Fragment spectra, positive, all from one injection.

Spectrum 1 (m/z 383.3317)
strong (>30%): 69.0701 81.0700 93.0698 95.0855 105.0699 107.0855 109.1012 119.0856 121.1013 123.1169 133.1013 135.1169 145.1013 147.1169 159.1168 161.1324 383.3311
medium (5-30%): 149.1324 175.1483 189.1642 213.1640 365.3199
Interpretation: Ion formula C27H43O+; adduct and structure open. Likely class: Steroids and steroid derivatives. tR 316 s.
Ranked candidates: CC(C)=CCCC(C)=C1CCC2C3CC=C4CC(O)CCC4(C)C3CCC12C as [M+H]+ 6%; CC(C=CC1CC1C)C1CCC2C3CCC4=CC(O)CCC4(C)C3CCC12C as [M+H]+ 6%; CC(CCCC(C)C1CCC2C3CC=C4CC(O)CCC4(C)C3CCC12C)COO as [M+H-2H2O]+ 4%; CC(C)=CCC(O)C(C)C1CCC2C3CC=C4CC(O)CCC4(C)C3CCC12C as [M+H-H2O]+ 3%; other 81%
Peak assignments: 383.3311 = precursor; 365.3199 = C27H41+; 213.1640 = C16H21+; 189.1642 = C14H21+; 175.1483 = C13H19+; 161.1324 = C12H17+; 159.1168 = C12H15+; 149.1324 = C11H17+; 147.1169 = C11H15+; 145.1013 = C11H13+; 135.1169 = C10H15+; 133.1013 = C10H13+; 123.1169 = C9H15+; 121.1013 = C9H13+; 119.0856 = C9H11+; 109.1012 = C8H13+; 107.0855 = C8H11+; 105.0699 = C8H9+; 95.0855 = C7H11+; 93.0698 = C7H9+; 81.0700 = C6H9+; 69.0701 = C5H9+

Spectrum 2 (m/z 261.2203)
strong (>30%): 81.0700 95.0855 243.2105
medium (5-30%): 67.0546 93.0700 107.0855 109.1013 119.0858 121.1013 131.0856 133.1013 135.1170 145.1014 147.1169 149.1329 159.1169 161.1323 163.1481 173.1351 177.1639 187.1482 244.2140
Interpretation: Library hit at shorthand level: FA 18:3 | C18H30O2 | [M+H-H2O]+. The chain is known only by its carbons and double bonds. Belongs to fatty acid. tR 317 s.
Peak assignments: 243.2105 = C18H27+; 187.1482 = C14H19+; 177.1639 = C13H21+; 163.1481 = C12H19+; 161.1323 = C12H17+; 159.1169 = C12H15+; 149.1329 = C11H17+; 147.1169 = C11H15+; 145.1014 = C11H13+; 135.1170 = C10H15+; 133.1013 = C10H13+; 131.0856 = C10H11+; 121.1013 = C9H13+; 119.0858 = C9H11+; 109.1013 = C8H13+; 107.0855 = C8H11+; 95.0855 = C7H11+; 93.0700 = C7H9+; 81.0700 = C6H9+; 67.0546 = C5H7+

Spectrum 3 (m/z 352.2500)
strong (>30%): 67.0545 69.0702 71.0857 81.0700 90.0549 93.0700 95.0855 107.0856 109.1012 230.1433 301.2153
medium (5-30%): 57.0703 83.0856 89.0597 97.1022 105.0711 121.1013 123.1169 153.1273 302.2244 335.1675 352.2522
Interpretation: Tentative composition C20H34NO4+. tR 317 s.
Peak assignments: 352.2522 = precursor; 153.1273 = C10H17O+; 123.1169 = C9H15+; 121.1013 = C9H13+; 109.1012 = C8H13+; 107.0856 = C8H11+; 105.0711 = C8H9+; 97.1022 = C7H13+; 95.0855 = C7H11+; 93.0700 = C7H9+; 90.0549 = C3H8NO2+; 83.0856 = C6H11+; 81.0700 = C6H9+; 71.0857 = C5H11+; 69.0702 = C5H9+; 67.0545 = C5H7+; 57.0703 = C4H9+

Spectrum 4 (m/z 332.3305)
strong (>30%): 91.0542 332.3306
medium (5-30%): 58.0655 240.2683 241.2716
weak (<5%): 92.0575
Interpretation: [M]+ of C23H42N: Benzyl-dimethyl-tetradecylammonium, CCCCCCCCCCCCCC[N+](C)(C)Cc1ccccc1, or an isomer much like it. Likely class: Benzene and substituted derivatives. tR 317 s.
Ranked candidates for C23H42N [M]+: Benzyl-dimethyl-tetradecylammonium, CCCCCCCCCCCCCC[N+](C)(C)Cc1ccccc1 97%; other 3%
Peak assignments: 332.3306 = precursor; 240.2683 = C16H34N+; 91.0542 = C7H7+; 58.0655 = C3H8N+

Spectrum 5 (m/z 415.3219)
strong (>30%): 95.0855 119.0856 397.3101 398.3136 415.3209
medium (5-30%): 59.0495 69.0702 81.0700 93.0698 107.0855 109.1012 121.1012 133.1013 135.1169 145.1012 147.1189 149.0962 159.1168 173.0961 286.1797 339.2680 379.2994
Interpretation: Ion formula C27H43O3+; adduct and structure open. Likely class: Steroids and steroid derivatives. tR 316 s.
Peak assignments: 415.3209 = precursor; 397.3101 = C27H41O2+; 379.2994 = C27H39O+; 339.2680 = C24H35O+; 173.0961 = C12H13O+; 159.1168 = C12H15+; 149.0962 = C10H13O+; 145.1012 = C11H13+; 135.1169 = C10H15+; 133.1013 = C10H13+; 121.1012 = C9H13+; 119.0856 = C9H11+; 109.1012 = C8H13+; 107.0855 = C8H11+; 95.0855 = C7H11+; 93.0698 = C7H9+; 81.0700 = C6H9+; 69.0702 = C5H9+; 59.0495 = C3H7O+

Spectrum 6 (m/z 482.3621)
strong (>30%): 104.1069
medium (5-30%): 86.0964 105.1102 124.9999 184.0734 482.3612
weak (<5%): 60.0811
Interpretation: LPC O-16:0, C24H52NO6P, [M+H]+ (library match). Class: ether lysophosphatidylcholine. tR 316 s.
Peak assignments: 482.3612 = precursor; 184.0734 = C5H15NO4P+; 124.9999 = C2H6O4P+; 104.1069 = C5H14NO+; 86.0964 = C5H12N+; 60.0811 = C3H10N+

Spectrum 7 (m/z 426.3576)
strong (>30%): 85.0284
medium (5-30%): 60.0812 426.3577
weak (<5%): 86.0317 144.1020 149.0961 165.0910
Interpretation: Ion formula C25H48NO4+; adduct and structure open. Likely class: Fatty Acyls. tR 318 s.
Peak assignments: 426.3577 = precursor; 85.0284 = C4H5O2+; 60.0812 = C3H10N+

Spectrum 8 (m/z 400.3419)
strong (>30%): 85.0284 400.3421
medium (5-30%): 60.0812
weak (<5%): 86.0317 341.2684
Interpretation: Ion formula C23H46NO4+; adduct and structure open. Likely class: Fatty Acyls. tR 315 s.
Peak assignments: 400.3421 = precursor; 341.2684 = C20H37O4+; 85.0284 = C4H5O2+; 60.0812 = C3H10N+

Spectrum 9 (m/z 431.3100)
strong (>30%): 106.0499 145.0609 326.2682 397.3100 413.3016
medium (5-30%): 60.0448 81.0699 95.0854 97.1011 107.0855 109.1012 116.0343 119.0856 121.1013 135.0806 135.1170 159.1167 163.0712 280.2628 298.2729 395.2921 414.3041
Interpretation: Likely formula C22H42N2O6 ([M+H]+, ion C22H43N2O6+). Likely class: Carboxylic acids and derivatives. tR 315 s.
Ranked candidates for C22H42N2O6 [M+H]+: N-3-hydroxy-13-methyl-hexadecanoyl glycyl-serine, CC(C)CCCCCCCCCCCC(O)CC(=O)NCC(=O)NC(CO)C(=O)O 17%; CCCCCCCCCCCCCCC(O)CC(=O)NCC(=O)NC(CO)C(=O)O (in silico) 3%; other 80%
Peak assignments: 413.3016 = C22H41N2O5+; 395.2921 = C22H39N2O4+; 326.2682 = C19H36NO3+; 298.2729 = C18H36NO2+; 280.2628 = C18H34NO+; 163.0712 = C5H11N2O4+; 159.1167 = C12H15+; 145.0609 = C5H9N2O3+; 135.1170 = C10H15+; 135.0806 = C9H11O+; 121.1013 = C9H13+; 119.0856 = C9H11+; 116.0343 = C4H6NO3+; 109.1012 = C8H13+; 107.0855 = C8H11+; 106.0499 = C3H8NO3+; 97.1011 = C7H13+; 95.0854 = C7H11+; 81.0699 = C6H9+; 60.0448 = C2H6NO+

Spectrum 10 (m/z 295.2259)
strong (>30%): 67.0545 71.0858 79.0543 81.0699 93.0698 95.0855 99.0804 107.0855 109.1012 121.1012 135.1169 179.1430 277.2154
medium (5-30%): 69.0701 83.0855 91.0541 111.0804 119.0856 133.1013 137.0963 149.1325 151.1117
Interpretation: Likely formula C18H30O3 ([M+H]+, ion C18H31O3+). tR 318 s.
Peak assignments: 277.2154 = C18H29O2+; 179.1430 = C12H19O+; 151.1117 = C10H15O+; 149.1325 = C11H17+; 137.0963 = C9H13O+; 135.1169 = C10H15+; 133.1013 = C10H13+; 121.1012 = C9H13+; 119.0856 = C9H11+; 111.0804 = C7H11O+; 109.1012 = C8H13+; 107.0855 = C8H11+; 99.0804 = C6H11O+; 95.0855 = C7H11+; 93.0698 = C7H9+; 91.0541 = C7H7+; 83.0855 = C6H11+; 81.0699 = C6H9+; 79.0543 = C6H7+; 71.0858 = C5H11+; 69.0701 = C5H9+; 67.0545 = C5H7+

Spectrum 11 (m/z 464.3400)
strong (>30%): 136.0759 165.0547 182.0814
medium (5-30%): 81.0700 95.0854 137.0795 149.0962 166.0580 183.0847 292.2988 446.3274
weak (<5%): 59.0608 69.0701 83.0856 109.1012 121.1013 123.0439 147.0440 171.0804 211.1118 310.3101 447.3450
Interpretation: Likely formula C27H45NO5 ([M+H]+, ion C27H46NO5+). Likely class: Carboxylic acids and derivatives. tR 317 s.
Ranked candidates for C27H45NO5 [M+H]+: CCCCCCC(O)CCCCCCCCCCC(=O)NC(Cc1ccc(O)cc1)C(=O)O (in silico) 6%; CCCCCCCCCCCCCCCC(O)CC(=O)NC(Cc1ccc(O)cc1)C(=O)O (in silico) 4%; other 90%
Peak assignments: 446.3274 = C27H44NO4+; 310.3101 = C20H40NO+; 292.2988 = C20H38N+; 211.1118 = C15H15O+; 182.0814 = C9H12NO3+; 165.0547 = C9H9O3+; 149.0962 = C10H13O+; 136.0759 = C8H10NO+; 123.0439 = C7H7O2+; 109.1012 = C8H13+; 95.0854 = C7H11+; 83.0856 = C6H11+; 81.0700 = C6H9+

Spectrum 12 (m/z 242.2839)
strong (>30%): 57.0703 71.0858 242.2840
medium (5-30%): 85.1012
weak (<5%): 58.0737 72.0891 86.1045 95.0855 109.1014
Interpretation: Ion formula C16H36N+; adduct and structure open. Likely class: Organonitrogen compounds. tR 318 s.
Peak assignments: 242.2840 = precursor; 85.1012 = C6H13+; 71.0858 = C5H11+; 57.0703 = C4H9+

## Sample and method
Species: Mus musculus
Acquired on: Q Exactive
Preparation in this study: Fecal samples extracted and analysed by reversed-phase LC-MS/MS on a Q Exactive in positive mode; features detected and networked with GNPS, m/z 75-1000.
Genotype: Ldlr knockout
Health: healthy
Method: RPLC positive mode Q Exactive
Treatment: air (control)
Material: feces
Medium: high-fat diet
Time: age 16 weeks
Title: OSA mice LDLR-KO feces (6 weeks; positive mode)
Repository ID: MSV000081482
